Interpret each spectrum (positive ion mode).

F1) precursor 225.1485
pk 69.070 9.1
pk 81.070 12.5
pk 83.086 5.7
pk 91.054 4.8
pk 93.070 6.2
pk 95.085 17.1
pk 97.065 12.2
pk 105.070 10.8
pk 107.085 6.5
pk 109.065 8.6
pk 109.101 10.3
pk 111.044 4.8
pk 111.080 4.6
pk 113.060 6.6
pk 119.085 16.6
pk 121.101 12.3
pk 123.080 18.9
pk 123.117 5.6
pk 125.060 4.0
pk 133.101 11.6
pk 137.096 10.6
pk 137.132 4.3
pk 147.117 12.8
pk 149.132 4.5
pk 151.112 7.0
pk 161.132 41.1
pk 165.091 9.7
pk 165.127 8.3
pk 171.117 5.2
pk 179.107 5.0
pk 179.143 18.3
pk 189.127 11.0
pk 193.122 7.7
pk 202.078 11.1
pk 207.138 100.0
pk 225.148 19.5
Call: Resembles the [M+H-2H2O]+ spectrum of FA 18:2;O3 (m/z 293.2111); the precursor differs by -C5H8. 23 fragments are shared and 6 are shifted. Ion formula C13H21O3+. Treat the relationship as a lead only. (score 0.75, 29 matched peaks). RT 8.7 min.
Assigned peaks: 69.070 C5H9+ (loss of C8H12O3); 81.070 C6H9+ (loss of C7H12O3); 83.086 C6H11+ (loss of C7H10O3); 91.054 C7H7+ (loss of C6H14O3); 93.070 C7H9+ (loss of C6H12O3); 95.085 C7H11+ (loss of C6H10O3); 97.065 C6H9O+ (loss of C7H12O2); 105.070 C8H9+ (loss of C5H12O3); 107.085 C8H11+ (loss of C5H10O3); 109.065 C7H9O+ (loss of C6H12O2); 109.101 C8H13+ (loss of C5H8O3); 119.085 C9H11+ (loss of C4H10O3); 123.117 C9H15+ (loss of C4H6O3); 133.101 C10H13+ (loss of C3H8O3); 137.096 C9H13O+ (loss of C4H8O2); 147.117 C11H15+ (loss of C2H6O3); 149.132 C11H17+ (loss of C2H4O3); 151.112 C10H15O+ (loss of C3H6O2); 161.132 C12H17+ (loss of CH2O2 + H2O); 171.117 C13H15+ (loss of 3 H2O); 179.143 C12H19O+ (loss of CH2O2); 189.127 C13H17O+ (loss of 2 H2O); 207.138 C13H19O2+ (loss of H2O); 225.148 C13H21O3+ precursor

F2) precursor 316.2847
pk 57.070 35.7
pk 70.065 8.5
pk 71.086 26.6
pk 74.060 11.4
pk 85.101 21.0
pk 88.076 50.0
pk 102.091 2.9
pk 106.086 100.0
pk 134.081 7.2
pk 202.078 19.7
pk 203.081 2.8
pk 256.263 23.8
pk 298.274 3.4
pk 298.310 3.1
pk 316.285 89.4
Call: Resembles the [M+H]+ spectrum of Thr-C14:0 (CCCCCCCCCCCCCC(=O)NC(C(=O)O)C(C)O, m/z 330.2639); the precursor differs by +H2 -O. (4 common, 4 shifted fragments) So [M+H]+ of C18H37NO3. Treat the relationship as a lead only. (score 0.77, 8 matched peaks). RT 8.9 min.
Assigned peaks: 57.070 C4H9+; 70.065 C4H8N+; 71.086 C5H11+; 74.060 C3H8NO+; 85.101 C6H13+; 88.076 C4H10NO+; 106.086 C4H12NO2+; 298.274 C18H36NO2+ (loss of H2O); 316.285 C18H38NO3+ precursor

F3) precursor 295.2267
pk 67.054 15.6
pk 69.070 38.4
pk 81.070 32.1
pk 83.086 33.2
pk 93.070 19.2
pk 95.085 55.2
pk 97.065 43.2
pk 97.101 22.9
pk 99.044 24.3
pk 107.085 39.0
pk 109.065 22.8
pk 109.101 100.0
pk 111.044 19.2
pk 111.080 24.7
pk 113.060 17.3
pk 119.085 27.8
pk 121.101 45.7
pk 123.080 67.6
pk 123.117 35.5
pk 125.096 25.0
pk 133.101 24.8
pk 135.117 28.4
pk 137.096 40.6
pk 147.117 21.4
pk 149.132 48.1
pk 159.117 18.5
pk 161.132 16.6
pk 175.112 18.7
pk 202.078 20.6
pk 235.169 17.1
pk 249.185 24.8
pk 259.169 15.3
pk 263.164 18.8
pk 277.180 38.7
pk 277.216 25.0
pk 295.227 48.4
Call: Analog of FA 18:4; mass difference +18.0106, +H2O. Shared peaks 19, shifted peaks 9. That gives C18H31O3+. The scaffold is a hypothesis. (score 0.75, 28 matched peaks). RT 9.0 min.
Assigned peaks: 67.054 C5H7+; 69.070 C5H9+; 81.070 C6H9+; 83.086 C6H11+; 93.070 C7H9+; 95.085 C7H11+; 97.065 C6H9O+ (loss of C12H22O2); 97.101 C7H13+ (loss of C11H18O3); 99.044 C5H7O2+ (loss of C13H24O); 107.085 C8H11+ (loss of C10H20O3); 109.065 C7H9O+ (loss of C11H22O2); 109.101 C8H13+ (loss of C10H18O3); 111.080 C7H11O+ (loss of C11H20O2); 113.060 C6H9O2+ (loss of C12H22O); 119.085 C9H11+ (loss of C9H20O3); 123.117 C9H15+ (loss of C9H16O3); 125.096 C8H13O+ (loss of C10H18O2); 133.101 C10H13+ (loss of C8H18O3); 135.117 C10H15+ (loss of C8H16O3); 137.096 C9H13O+ (loss of C9H18O2); 147.117 C11H15+ (loss of C7H16O3); 149.132 C11H17+ (loss of C7H14O3); 159.117 C12H15+ (loss of C6H16O3); 161.132 C12H17+ (loss of C6H14O3); 277.216 C18H29O2+ (loss of H2O); 295.227 C18H31O3+ precursor

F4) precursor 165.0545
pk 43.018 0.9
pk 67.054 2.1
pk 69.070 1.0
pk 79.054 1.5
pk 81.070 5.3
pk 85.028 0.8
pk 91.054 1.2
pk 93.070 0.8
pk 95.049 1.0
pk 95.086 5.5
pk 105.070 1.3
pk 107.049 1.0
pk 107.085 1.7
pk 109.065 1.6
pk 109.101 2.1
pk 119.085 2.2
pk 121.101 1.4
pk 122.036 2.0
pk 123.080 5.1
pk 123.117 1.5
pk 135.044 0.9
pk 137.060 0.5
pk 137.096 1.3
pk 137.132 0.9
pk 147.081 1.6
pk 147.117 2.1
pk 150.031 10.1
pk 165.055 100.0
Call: Composition C9H9O3+; not identified further. RT 9.1 min.
Assigned peaks: 43.018 C2H3O+ (loss of C7H6O2); 67.054 C5H7+ (loss of C4H2O3); 79.054 C6H7+ (loss of C3H2O3); 81.070 C6H9+ (loss of C3O3); 85.028 C4H5O2+ (loss of C5H4O); 91.054 C7H7+ (loss of C2H2O3); 93.070 C7H9+ (loss of C2O3); 95.049 C6H7O+ (loss of C3H2O2); 107.049 C7H7O+ (loss of C2H2O2); 109.065 C7H9O+ (loss of C2O2); 122.036 C7H6O2+•; 135.044 C8H7O2+ (loss of CH2O); 137.060 C8H9O2+ (loss of CO); 150.031 C8H6O3+•; 165.055 C9H9O3+ precursor

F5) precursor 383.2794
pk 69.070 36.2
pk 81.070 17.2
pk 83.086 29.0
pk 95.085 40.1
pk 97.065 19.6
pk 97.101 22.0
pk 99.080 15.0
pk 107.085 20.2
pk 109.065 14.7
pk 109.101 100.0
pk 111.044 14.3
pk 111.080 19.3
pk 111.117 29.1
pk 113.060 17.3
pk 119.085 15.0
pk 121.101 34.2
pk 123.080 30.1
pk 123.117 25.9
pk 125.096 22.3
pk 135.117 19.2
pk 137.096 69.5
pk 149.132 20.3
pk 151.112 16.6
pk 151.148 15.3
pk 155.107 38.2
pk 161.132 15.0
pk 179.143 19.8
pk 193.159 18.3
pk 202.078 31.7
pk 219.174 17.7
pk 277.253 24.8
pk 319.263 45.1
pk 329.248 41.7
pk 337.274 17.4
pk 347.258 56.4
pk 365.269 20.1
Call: C22H39O5+; most likely C22H38O5 as [M+H]+. No structure assigned. RT 9.6 min.
Assigned peaks: 69.070 C5H9+; 81.070 C6H9+; 83.086 C6H11+; 95.085 C7H11+; 97.065 C6H9O+; 97.101 C7H13+; 99.080 C6H11O+; 107.085 C8H11+; 109.065 C7H9O+; 109.101 C8H13+; 111.044 C6H7O2+; 111.080 C7H11O+; 111.117 C8H15+; 113.060 C6H9O2+; 119.085 C9H11+; 123.117 C9H15+; 125.096 C8H13O+; 135.117 C10H15+; 137.096 C9H13O+; 149.132 C11H17+; 151.112 C10H15O+; 151.148 C11H19+; 155.107 C9H15O2+; 161.132 C12H17+; 179.143 C12H19O+; 193.159 C13H21O+ (loss of C9H18O4); 219.174 C15H23O+ (loss of C7H16O4); 277.253 C19H33O+ (loss of C3H6O4); 319.263 C21H35O2+ (loss of CH2O2 + H2O); 329.248 C22H33O2+ (loss of 3 H2O); 337.274 C21H37O3+ (loss of CH2O2); 347.258 C22H35O3+ (loss of 2 H2O); 365.269 C22H37O4+ (loss of H2O)

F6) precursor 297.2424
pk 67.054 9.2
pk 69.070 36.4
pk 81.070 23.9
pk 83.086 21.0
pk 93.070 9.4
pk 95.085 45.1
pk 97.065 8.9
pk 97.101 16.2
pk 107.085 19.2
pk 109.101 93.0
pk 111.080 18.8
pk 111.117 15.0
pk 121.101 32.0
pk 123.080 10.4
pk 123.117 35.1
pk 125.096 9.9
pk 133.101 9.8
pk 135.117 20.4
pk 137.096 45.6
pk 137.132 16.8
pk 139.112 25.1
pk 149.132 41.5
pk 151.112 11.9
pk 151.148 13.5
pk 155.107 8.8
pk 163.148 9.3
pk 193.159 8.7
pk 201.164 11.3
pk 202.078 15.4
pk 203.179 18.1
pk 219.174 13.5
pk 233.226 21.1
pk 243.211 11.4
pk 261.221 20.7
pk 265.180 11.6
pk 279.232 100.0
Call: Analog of FA 16:1; mass difference +42.0106, +C2H2O. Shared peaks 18, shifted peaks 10. That gives C18H32O3 ([M+H]+). Treat the relationship as a lead only. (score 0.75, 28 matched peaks). RT 9.8 min.
Assigned peaks: 67.054 C5H7+; 69.070 C5H9+; 81.070 C6H9+; 83.086 C6H11+; 93.070 C7H9+; 95.085 C7H11+; 97.065 C6H9O+; 97.101 C7H13+; 107.085 C8H11+ (loss of C10H22O3); 109.101 C8H13+ (loss of C10H20O3); 111.080 C7H11O+ (loss of C11H22O2); 111.117 C8H15+ (loss of C10H18O3); 123.117 C9H15+ (loss of C9H18O3); 125.096 C8H13O+ (loss of C10H20O2); 135.117 C10H15+ (loss of C8H18O3); 137.096 C9H13O+ (loss of C9H20O2); 137.132 C10H17+ (loss of C8H16O3); 139.112 C9H15O+ (loss of C9H18O2); 149.132 C11H17+ (loss of C7H16O3); 151.112 C10H15O+ (loss of C8H18O2); 151.148 C11H19+ (loss of C7H14O3); 155.107 C9H15O2+ (loss of C9H18O); 163.148 C12H19+ (loss of C6H14O3); 193.159 C13H21O+ (loss of C5H12O2); 219.174 C15H23O+ (loss of C3H10O2); 261.221 C18H29O+ (loss of 2 H2O); 279.232 C18H31O2+ (loss of H2O)

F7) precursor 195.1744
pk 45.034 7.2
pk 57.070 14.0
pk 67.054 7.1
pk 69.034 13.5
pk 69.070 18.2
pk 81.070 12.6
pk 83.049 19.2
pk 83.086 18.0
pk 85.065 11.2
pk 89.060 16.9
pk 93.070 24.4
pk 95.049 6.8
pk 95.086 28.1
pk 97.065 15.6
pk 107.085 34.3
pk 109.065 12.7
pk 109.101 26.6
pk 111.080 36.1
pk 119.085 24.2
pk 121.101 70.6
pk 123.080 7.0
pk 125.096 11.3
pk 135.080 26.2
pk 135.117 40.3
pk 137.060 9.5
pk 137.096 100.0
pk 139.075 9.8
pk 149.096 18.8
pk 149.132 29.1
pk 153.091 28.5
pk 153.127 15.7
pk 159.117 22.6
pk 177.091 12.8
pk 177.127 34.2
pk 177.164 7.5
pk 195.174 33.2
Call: Composition C13H23O+; not identified further. RT 9.8 min.
Assigned peaks: 45.034 C2H5O+ (loss of C11H18); 57.070 C4H9+ (loss of C9H14O); 67.054 C5H7+ (loss of C8H16O); 69.034 C4H5O+ (loss of C9H18); 69.070 C5H9+ (loss of C8H14O); 81.070 C6H9+ (loss of C7H14O); 83.049 C5H7O+ (loss of C8H16); 83.086 C6H11+ (loss of C7H12O); 85.065 C5H9O+ (loss of C8H14); 93.070 C7H9+ (loss of C6H14O); 95.049 C6H7O+ (loss of C7H16); 95.086 C7H11+ (loss of C6H12O); 97.065 C6H9O+ (loss of C7H14); 107.085 C8H11+ (loss of C5H12O); 109.065 C7H9O+ (loss of C6H14); 109.101 C8H13+ (loss of C5H10O); 111.080 C7H11O+ (loss of C6H12); 125.096 C8H13O+ (loss of C5H10); 135.117 C10H15+ (loss of C3H8O); 137.096 C9H13O+ (loss of C4H10); 149.132 C11H17+ (loss of C2H6O); 153.127 C10H17O+ (loss of C3H6); 177.164 C13H21+ (loss of H2O); 195.174 C13H23O+ precursor

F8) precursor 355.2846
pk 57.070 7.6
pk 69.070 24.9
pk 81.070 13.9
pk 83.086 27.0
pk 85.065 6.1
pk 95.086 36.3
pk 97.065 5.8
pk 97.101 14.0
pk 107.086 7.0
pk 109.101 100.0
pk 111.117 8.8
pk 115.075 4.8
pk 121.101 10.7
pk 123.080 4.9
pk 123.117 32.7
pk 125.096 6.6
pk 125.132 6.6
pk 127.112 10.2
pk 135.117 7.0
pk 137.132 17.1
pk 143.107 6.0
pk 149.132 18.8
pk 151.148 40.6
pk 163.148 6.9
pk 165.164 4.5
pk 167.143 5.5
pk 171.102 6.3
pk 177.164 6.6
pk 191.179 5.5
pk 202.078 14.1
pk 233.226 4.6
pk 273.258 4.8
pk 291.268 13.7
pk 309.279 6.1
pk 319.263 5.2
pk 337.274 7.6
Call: C21H39O4+; most likely C21H38O4 as [M+H]+. No structure assigned. RT 9.9 min.
Assigned peaks: 57.070 C4H9+; 69.070 C5H9+; 81.070 C6H9+; 83.086 C6H11+; 85.065 C5H9O+; 95.086 C7H11+; 97.065 C6H9O+; 97.101 C7H13+; 107.086 C8H11+; 109.101 C8H13+; 111.117 C8H15+; 115.075 C6H11O2+; 123.117 C9H15+; 125.096 C8H13O+; 125.132 C9H17+; 127.112 C8H15O+; 135.117 C10H15+; 137.132 C10H17+; 143.107 C8H15O2+; 149.132 C11H17+; 151.148 C11H19+; 163.148 C12H19+ (loss of C9H20O4); 165.164 C12H21+ (loss of C9H18O4); 167.143 C11H19O+ (loss of C10H20O3); 171.102 C9H15O3+ (loss of C12H24O); 177.164 C13H21+ (loss of C8H18O4); 191.179 C14H23+ (loss of C7H16O4); 233.226 C17H29+ (loss of C4H10O4); 273.258 C20H33+ (loss of CH6O4); 291.268 C20H35O+ (loss of CH2O2 + H2O); 309.279 C20H37O2+ (loss of CH2O2); 319.263 C21H35O2+ (loss of 2 H2O); 337.274 C21H37O3+ (loss of H2O)

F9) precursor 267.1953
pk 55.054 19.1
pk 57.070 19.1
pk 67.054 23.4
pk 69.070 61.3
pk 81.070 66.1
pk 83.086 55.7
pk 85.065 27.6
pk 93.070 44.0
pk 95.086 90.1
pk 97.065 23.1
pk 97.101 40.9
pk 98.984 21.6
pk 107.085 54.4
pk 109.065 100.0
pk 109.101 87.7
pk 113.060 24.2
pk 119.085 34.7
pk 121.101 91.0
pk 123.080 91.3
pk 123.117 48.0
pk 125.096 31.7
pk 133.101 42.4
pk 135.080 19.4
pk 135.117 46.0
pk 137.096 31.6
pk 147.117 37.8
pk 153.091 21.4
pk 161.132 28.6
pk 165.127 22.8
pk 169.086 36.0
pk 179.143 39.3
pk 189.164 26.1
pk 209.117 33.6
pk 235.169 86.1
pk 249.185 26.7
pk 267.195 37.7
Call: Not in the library, but it fragments like Walleminone (C=C1CC(O)C(O)C(C)C(=O)CC2C1CC2(C)C) offset by +14.0157 = +CH2. 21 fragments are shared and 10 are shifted. Likely C16H26O3, observed as [M+H]+. Treat the relationship as a lead only. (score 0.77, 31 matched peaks). RT 10.1 min.
Assigned peaks: 57.070 C4H9+; 67.054 C5H7+; 69.070 C5H9+ (loss of C11H18O3); 81.070 C6H9+ (loss of C10H18O3); 83.086 C6H11+ (loss of C10H16O3); 85.065 C5H9O+ (loss of C11H18O2); 93.070 C7H9+ (loss of C9H18O3); 95.086 C7H11+ (loss of C9H16O3); 97.065 C6H9O+ (loss of C10H18O2); 97.101 C7H13+ (loss of C9H14O3); 107.085 C8H11+ (loss of C8H16O3); 109.065 C7H9O+ (loss of C9H18O2); 109.101 C8H13+ (loss of C8H14O3); 113.060 C6H9O2+ (loss of C10H18O); 119.085 C9H11+ (loss of C7H16O3); 123.117 C9H15+ (loss of C7H12O3); 125.096 C8H13O+ (loss of C8H14O2); 133.101 C10H13+ (loss of C6H14O3); 135.117 C10H15+ (loss of C6H12O3); 137.096 C9H13O+ (loss of C7H14O2); 147.117 C11H15+ (loss of C5H12O3); 161.132 C12H17+ (loss of C4H10O3); 165.127 C11H17O+ (loss of C5H10O2); 169.086 C9H13O3+ (loss of C7H14); 179.143 C12H19O+ (loss of C4H8O2); 189.164 C14H21+ (loss of C2H6O3); 235.169 C15H23O2+ (loss of CH4O); 249.185 C16H25O2+ (loss of H2O); 267.195 C16H27O3+ precursor

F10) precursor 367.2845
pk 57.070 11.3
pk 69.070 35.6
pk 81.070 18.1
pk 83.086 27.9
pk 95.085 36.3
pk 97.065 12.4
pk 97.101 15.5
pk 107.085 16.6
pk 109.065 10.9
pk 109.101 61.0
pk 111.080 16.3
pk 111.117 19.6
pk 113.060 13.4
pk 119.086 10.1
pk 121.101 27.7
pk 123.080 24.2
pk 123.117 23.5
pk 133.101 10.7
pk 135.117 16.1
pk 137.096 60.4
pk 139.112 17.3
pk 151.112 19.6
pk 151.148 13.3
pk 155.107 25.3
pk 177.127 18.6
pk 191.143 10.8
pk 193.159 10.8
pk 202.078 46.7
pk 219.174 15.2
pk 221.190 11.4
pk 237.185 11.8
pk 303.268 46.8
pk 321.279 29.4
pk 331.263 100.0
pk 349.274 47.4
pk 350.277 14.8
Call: Composition C22H39O4+; not identified further. RT 10.2 min.
Assigned peaks: 57.070 C4H9+; 69.070 C5H9+; 81.070 C6H9+; 83.086 C6H11+; 95.085 C7H11+; 97.065 C6H9O+; 97.101 C7H13+; 107.085 C8H11+; 109.065 C7H9O+; 109.101 C8H13+; 111.080 C7H11O+; 111.117 C8H15+; 113.060 C6H9O2+; 119.086 C9H11+; 123.117 C9H15+; 133.101 C10H13+; 135.117 C10H15+; 137.096 C9H13O+; 139.112 C9H15O+; 151.112 C10H15O+; 151.148 C11H19+; 155.107 C9H15O2+; 177.127 C12H17O+ (loss of C10H22O3); 191.143 C13H19O+ (loss of C9H20O3); 193.159 C13H21O+ (loss of C9H18O3); 219.174 C15H23O+ (loss of C7H16O3); 221.190 C15H25O+ (loss of C7H14O3); 237.185 C15H25O2+ (loss of C7H14O2); 303.268 C21H35O+ (loss of CH2O2 + H2O); 321.279 C21H37O2+ (loss of CH2O2); 331.263 C22H35O2+ (loss of 2 H2O); 349.274 C22H37O3+ (loss of H2O)

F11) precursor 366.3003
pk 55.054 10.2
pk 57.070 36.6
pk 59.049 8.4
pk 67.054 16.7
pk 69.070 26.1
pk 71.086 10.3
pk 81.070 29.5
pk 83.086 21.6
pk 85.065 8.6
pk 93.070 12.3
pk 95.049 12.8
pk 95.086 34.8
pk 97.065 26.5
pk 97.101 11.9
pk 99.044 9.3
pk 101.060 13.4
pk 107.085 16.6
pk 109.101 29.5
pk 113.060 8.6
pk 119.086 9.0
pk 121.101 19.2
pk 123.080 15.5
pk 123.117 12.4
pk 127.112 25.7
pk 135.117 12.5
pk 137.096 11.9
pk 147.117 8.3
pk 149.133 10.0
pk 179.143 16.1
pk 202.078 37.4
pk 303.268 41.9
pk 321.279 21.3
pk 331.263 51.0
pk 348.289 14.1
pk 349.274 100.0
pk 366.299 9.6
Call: Composition C22H40NO3+; not identified further. RT 10.2 min.
Assigned peaks: 55.054 C4H7+; 57.070 C4H9+; 59.049 C3H7O+; 67.054 C5H7+; 69.070 C5H9+; 71.086 C5H11+; 81.070 C6H9+; 83.086 C6H11+; 85.065 C5H9O+; 93.070 C7H9+; 95.049 C6H7O+; 95.086 C7H11+; 97.065 C6H9O+; 97.101 C7H13+; 99.044 C5H7O2+; 101.060 C5H9O2+; 107.085 C8H11+; 109.101 C8H13+; 113.060 C6H9O2+; 119.086 C9H11+; 123.117 C9H15+; 127.112 C8H15O+; 135.117 C10H15+; 137.096 C9H13O+; 147.117 C11H15+; 149.133 C11H17+; 179.143 C12H19O+ (loss of C10H21NO2); 303.268 C21H35O+ (loss of CH5NO2); 321.279 C21H37O2+ (loss of CH3NO); 331.263 C22H35O2+ (loss of H2O + NH3); 348.289 C22H38NO2+ (loss of H2O); 349.274 C22H37O3+ (loss of NH3); 366.299 C22H40NO3+ precursor

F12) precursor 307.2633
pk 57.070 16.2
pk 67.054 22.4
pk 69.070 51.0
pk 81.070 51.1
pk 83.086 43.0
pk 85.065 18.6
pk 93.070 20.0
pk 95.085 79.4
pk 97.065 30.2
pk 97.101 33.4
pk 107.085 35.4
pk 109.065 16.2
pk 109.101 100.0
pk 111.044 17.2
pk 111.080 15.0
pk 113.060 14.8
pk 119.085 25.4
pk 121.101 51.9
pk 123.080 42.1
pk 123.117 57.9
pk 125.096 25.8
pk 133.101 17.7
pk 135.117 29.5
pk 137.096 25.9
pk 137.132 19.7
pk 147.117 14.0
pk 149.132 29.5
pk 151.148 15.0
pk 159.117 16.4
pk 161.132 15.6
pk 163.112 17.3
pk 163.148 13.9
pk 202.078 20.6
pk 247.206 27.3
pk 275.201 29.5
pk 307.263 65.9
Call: Composition C20H35O2+; not identified further. RT 10.3 min.
Assigned peaks: 57.070 C4H9+; 67.054 C5H7+; 69.070 C5H9+; 81.070 C6H9+; 83.086 C6H11+; 85.065 C5H9O+; 93.070 C7H9+; 95.085 C7H11+; 97.065 C6H9O+; 97.101 C7H13+; 107.085 C8H11+; 109.065 C7H9O+ (loss of C13H26O); 109.101 C8H13+ (loss of C12H22O2); 111.044 C6H7O2+ (loss of C14H28); 111.080 C7H11O+ (loss of C13H24O); 113.060 C6H9O2+ (loss of C14H26); 119.085 C9H11+ (loss of C11H24O2); 123.117 C9H15+ (loss of C11H20O2); 125.096 C8H13O+ (loss of C12H22O); 133.101 C10H13+ (loss of C10H22O2); 135.117 C10H15+ (loss of C10H20O2); 137.096 C9H13O+ (loss of C11H22O); 137.132 C10H17+ (loss of C10H18O2); 147.117 C11H15+ (loss of C9H20O2); 149.132 C11H17+ (loss of C9H18O2); 151.148 C11H19+ (loss of C9H16O2); 159.117 C12H15+ (loss of C8H20O2); 161.132 C12H17+ (loss of C8H18O2); 163.112 C11H15O+ (loss of C9H20O); 163.148 C12H19+ (loss of C8H16O2); 247.206 C17H27O+ (loss of C3H8O); 307.263 C20H35O2+ precursor

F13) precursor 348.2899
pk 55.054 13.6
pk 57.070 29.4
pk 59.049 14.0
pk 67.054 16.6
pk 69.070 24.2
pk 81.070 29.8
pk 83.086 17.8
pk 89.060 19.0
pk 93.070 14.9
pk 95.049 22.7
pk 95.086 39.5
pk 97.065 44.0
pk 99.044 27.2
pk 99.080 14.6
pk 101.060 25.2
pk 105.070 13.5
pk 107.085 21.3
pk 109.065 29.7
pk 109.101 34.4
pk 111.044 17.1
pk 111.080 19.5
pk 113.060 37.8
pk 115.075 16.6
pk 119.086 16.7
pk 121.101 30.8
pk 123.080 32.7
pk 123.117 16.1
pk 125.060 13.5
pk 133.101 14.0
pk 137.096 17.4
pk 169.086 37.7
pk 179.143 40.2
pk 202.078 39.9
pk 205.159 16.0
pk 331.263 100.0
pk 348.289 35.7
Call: Best ion formula, uncertain: C22H38NO2+. RT 10.3 min.
Assigned peaks: 55.054 C4H7+; 57.070 C4H9+; 59.049 C3H7O+; 67.054 C5H7+; 69.070 C5H9+; 81.070 C6H9+; 83.086 C6H11+; 93.070 C7H9+; 95.049 C6H7O+; 95.086 C7H11+; 97.065 C6H9O+; 99.044 C5H7O2+; 99.080 C6H11O+; 101.060 C5H9O2+; 105.070 C8H9+; 107.085 C8H11+; 109.065 C7H9O+; 109.101 C8H13+; 111.044 C6H7O2+; 111.080 C7H11O+; 113.060 C6H9O2+; 115.075 C6H11O2+; 119.086 C9H11+; 123.117 C9H15+; 125.060 C7H9O2+; 133.101 C10H13+; 137.096 C9H13O+; 179.143 C12H19O+ (loss of C10H19NO); 205.159 C14H21O+ (loss of C8H17NO); 331.263 C22H35O2+ (loss of NH3); 348.289 C22H38NO2+ precursor

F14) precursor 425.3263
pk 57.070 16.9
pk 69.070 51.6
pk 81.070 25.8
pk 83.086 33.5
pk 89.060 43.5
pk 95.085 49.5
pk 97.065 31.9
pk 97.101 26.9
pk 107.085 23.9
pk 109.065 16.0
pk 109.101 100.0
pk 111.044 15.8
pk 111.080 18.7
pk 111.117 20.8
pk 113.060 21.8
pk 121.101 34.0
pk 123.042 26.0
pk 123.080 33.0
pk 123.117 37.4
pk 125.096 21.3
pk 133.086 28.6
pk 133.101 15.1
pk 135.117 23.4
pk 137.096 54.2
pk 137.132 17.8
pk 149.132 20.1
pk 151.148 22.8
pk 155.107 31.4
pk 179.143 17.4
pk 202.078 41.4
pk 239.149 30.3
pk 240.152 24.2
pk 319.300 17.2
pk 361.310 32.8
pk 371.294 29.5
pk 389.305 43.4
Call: C25H45O5+; most likely C25H44O5 as [M+H]+. No structure assigned. RT 10.3 min.
Assigned peaks: 57.070 C4H9+; 69.070 C5H9+; 81.070 C6H9+; 83.086 C6H11+; 95.085 C7H11+; 97.065 C6H9O+; 97.101 C7H13+; 107.085 C8H11+; 109.065 C7H9O+; 109.101 C8H13+; 111.044 C6H7O2+; 111.080 C7H11O+; 111.117 C8H15+; 113.060 C6H9O2+; 123.117 C9H15+; 125.096 C8H13O+; 133.101 C10H13+; 135.117 C10H15+; 137.096 C9H13O+; 137.132 C10H17+; 149.132 C11H17+; 151.148 C11H19+; 155.107 C9H15O2+; 179.143 C12H19O+; 319.300 C22H39O+ (loss of C3H6O4); 361.310 C24H41O2+ (loss of CH2O2 + H2O); 371.294 C25H39O2+ (loss of 3 H2O); 389.305 C25H41O3+ (loss of 2 H2O)

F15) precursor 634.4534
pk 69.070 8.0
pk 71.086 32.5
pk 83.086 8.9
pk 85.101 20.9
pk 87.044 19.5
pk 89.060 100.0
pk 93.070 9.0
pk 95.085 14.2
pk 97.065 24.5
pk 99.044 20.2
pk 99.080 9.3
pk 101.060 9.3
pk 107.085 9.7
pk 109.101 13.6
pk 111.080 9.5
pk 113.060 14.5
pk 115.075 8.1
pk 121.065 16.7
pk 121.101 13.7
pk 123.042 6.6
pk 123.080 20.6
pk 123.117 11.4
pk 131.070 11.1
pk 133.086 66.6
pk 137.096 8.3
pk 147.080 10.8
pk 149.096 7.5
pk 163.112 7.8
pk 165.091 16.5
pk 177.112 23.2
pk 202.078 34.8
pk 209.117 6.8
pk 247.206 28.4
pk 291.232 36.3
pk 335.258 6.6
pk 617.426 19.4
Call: Composition C33H64NO10+; not identified further. RT 10.3 min.
Assigned peaks: 69.070 C5H9+; 71.086 C5H11+; 83.086 C6H11+; 85.101 C6H13+; 87.044 C4H7O2+; 89.060 C4H9O2+; 93.070 C7H9+; 95.085 C7H11+; 97.065 C6H9O+; 99.044 C5H7O2+; 99.080 C6H11O+; 101.060 C5H9O2+; 107.085 C8H11+; 109.101 C8H13+; 111.080 C7H11O+; 113.060 C6H9O2+; 115.075 C6H11O2+; 121.065 C8H9O+; 123.117 C9H15+; 131.070 C6H11O3+; 133.086 C6H13O3+; 137.096 C9H13O+; 147.080 C10H11O+; 149.096 C10H13O+; 163.112 C11H15O+; 165.091 C10H13O2+; 177.112 C8H17O4+; 209.117 C12H17O3+; 247.206 C17H27O+; 291.232 C19H31O2+; 335.258 C21H35O3+; 617.426 C33H61O10+ (loss of NH3)

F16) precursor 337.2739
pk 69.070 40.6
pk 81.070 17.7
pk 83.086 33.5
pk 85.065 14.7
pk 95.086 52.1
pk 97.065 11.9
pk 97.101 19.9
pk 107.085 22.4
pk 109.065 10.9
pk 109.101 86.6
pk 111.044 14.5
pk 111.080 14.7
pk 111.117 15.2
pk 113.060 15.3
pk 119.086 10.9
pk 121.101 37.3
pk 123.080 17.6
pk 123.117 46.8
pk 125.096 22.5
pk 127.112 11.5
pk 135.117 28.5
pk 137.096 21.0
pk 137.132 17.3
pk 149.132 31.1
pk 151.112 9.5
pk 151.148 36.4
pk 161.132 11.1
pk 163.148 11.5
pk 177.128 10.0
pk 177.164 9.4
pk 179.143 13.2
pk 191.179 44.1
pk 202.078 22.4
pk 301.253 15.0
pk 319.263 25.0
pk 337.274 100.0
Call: Composition C21H37O3+; not identified further. RT 10.4 min.
Assigned peaks: 69.070 C5H9+; 81.070 C6H9+; 83.086 C6H11+; 85.065 C5H9O+; 95.086 C7H11+; 97.065 C6H9O+; 97.101 C7H13+; 107.085 C8H11+; 109.065 C7H9O+; 109.101 C8H13+; 111.044 C6H7O2+; 111.080 C7H11O+; 111.117 C8H15+; 113.060 C6H9O2+; 119.086 C9H11+; 123.117 C9H15+; 125.096 C8H13O+; 127.112 C8H15O+; 135.117 C10H15+; 137.096 C9H13O+; 137.132 C10H17+; 149.132 C11H17+ (loss of C10H20O3); 151.112 C10H15O+ (loss of C11H22O2); 151.148 C11H19+ (loss of C10H18O3); 161.132 C12H17+ (loss of C9H20O3); 163.148 C12H19+ (loss of C9H18O3); 177.128 C12H17O+ (loss of C9H20O2); 177.164 C13H21+ (loss of C8H16O3); 179.143 C12H19O+ (loss of C9H18O2); 191.179 C14H23+ (loss of C7H14O3); 301.253 C21H33O+ (loss of 2 H2O); 319.263 C21H35O2+ (loss of H2O); 337.274 C21H37O3+ precursor

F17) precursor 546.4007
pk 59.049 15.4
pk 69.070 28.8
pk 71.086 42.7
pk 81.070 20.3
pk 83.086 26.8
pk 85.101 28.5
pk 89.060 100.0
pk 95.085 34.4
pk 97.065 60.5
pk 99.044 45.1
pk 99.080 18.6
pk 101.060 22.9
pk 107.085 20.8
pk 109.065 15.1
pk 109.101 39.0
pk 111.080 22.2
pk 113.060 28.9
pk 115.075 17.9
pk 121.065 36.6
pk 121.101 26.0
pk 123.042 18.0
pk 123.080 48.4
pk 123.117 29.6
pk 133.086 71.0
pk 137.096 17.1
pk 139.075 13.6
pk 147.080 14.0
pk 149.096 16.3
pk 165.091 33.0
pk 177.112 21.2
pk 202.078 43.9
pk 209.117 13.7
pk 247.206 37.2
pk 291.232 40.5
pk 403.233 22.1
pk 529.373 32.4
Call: C29H56NO8+; most likely C29H52O8 as [M+NH4]+. No structure assigned. RT 10.4 min.
Assigned peaks: 59.049 C3H7O+; 69.070 C5H9+; 71.086 C5H11+; 81.070 C6H9+; 83.086 C6H11+; 85.101 C6H13+; 95.085 C7H11+; 97.065 C6H9O+; 99.044 C5H7O2+; 99.080 C6H11O+; 101.060 C5H9O2+; 107.085 C8H11+; 109.065 C7H9O+; 109.101 C8H13+; 111.080 C7H11O+; 113.060 C6H9O2+; 115.075 C6H11O2+; 121.065 C8H9O+; 123.117 C9H15+; 137.096 C9H13O+; 139.075 C8H11O2+; 147.080 C10H11O+; 149.096 C10H13O+; 165.091 C10H13O2+; 209.117 C12H17O3+; 247.206 C17H27O+; 291.232 C19H31O2+; 403.233 C20H35O8+ (loss of C9H21N); 529.373 C29H53O8+ (loss of NH3)

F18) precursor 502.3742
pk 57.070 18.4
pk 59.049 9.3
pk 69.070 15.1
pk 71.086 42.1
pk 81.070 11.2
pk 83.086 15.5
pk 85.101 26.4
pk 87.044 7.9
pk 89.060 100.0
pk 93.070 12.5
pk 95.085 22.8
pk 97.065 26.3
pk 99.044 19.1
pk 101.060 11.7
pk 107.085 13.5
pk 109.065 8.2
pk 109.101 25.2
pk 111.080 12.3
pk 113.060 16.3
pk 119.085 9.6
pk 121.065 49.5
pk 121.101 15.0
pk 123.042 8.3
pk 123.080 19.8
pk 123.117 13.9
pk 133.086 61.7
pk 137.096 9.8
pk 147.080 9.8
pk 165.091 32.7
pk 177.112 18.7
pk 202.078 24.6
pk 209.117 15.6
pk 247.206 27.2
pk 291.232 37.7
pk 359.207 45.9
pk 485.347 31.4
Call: Composition C27H52NO7+; not identified further. RT 10.4 min.
Assigned peaks: 57.070 C4H9+; 59.049 C3H7O+; 69.070 C5H9+; 71.086 C5H11+; 81.070 C6H9+; 83.086 C6H11+; 85.101 C6H13+; 87.044 C4H7O2+; 93.070 C7H9+; 95.085 C7H11+; 97.065 C6H9O+; 99.044 C5H7O2+; 101.060 C5H9O2+; 107.085 C8H11+; 109.065 C7H9O+; 109.101 C8H13+; 111.080 C7H11O+; 113.060 C6H9O2+; 119.085 C9H11+; 121.065 C8H9O+; 123.117 C9H15+; 137.096 C9H13O+; 147.080 C10H11O+; 165.091 C10H13O2+; 209.117 C12H17O3+; 247.206 C17H27O+; 359.207 C18H31O7+ (loss of C9H21N); 485.347 C27H49O7+ (loss of NH3)

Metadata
Source given for the study: environmental samples
Run details: extract: PPL solid-phase extraction; material: marine dissolved organic matter, PPL extract; method: laboratory 19
Title: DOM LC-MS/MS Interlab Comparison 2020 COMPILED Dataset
